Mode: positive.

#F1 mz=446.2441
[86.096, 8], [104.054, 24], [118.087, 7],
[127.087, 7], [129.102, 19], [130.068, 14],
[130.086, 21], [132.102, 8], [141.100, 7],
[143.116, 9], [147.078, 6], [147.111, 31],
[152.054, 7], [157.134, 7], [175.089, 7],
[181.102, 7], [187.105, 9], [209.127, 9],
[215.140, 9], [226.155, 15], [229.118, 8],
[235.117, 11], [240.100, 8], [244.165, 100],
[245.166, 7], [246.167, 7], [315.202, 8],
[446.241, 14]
Likely formula C19H35N5O5S ([M+H]+, ion C19H36N5O5S+). Class: Polypeptides. It comes off at 0.5 min.
Chance of each structure for C19H35N5O5S [M+H]+: CSCCC(N)C(=O)NC(C)C(=O)N1CCCC1C(=O)NC(CCCCN)C(=O)O (in silico) 21%; none of these 79%

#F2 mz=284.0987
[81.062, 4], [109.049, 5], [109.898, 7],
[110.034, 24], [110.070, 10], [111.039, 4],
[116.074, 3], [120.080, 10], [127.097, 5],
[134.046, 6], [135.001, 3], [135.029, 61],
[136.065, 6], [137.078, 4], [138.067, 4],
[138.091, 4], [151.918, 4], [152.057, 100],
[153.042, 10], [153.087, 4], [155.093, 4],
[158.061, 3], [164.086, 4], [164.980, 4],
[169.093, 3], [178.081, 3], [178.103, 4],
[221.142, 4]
Neutral losses: C5H8O4 (an anhydropentose) to 152.057. Diagnostic: 152.057 protonated guanine. [M+H]+ of C10H13N5O5. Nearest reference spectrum Guanosine, Nc1nc2c(ncn2C2OC(CO)C(O)C2O)c(=O)[nH]1; the fit is partial, so an isomer is as likely. The isomer Crotonoside (Nc1[nH]c(=O)nc2c1ncn2C1OC(CO)C(O)C1O) fits about as well. Class: Nucleosides, nucleotides, and analogues > Purine nucleosides. It comes off at 0.6 min.

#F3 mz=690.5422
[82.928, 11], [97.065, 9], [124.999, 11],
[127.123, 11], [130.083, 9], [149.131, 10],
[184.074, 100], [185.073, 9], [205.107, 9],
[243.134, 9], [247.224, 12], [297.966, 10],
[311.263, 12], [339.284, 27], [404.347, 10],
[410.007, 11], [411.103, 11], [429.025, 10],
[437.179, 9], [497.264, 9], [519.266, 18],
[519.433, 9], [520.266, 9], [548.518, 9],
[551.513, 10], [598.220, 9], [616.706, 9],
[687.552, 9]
ether phosphatidylcholine; PC O-30:1; C38H76NO7P; [M+H]+. It comes off at 8.3 min.

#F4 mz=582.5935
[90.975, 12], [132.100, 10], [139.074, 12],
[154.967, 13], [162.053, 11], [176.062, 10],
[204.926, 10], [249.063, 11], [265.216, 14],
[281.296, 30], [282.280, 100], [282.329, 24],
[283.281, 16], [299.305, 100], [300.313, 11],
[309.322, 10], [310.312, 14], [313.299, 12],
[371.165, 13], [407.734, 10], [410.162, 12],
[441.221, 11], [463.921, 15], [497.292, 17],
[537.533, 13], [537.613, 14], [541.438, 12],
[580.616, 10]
Composition C36H76N3O2+; not identified further. Another ion of the same compound would help confirm this. It comes off at 10.5 min.

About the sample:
Source given for the study: Homo sapiens
Mass spectrometer: maXis
Preparation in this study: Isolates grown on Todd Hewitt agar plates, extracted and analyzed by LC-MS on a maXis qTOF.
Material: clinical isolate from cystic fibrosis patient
Medium: Todd Hewitt agar
Project: CF Strains Todd Hewitt Agar
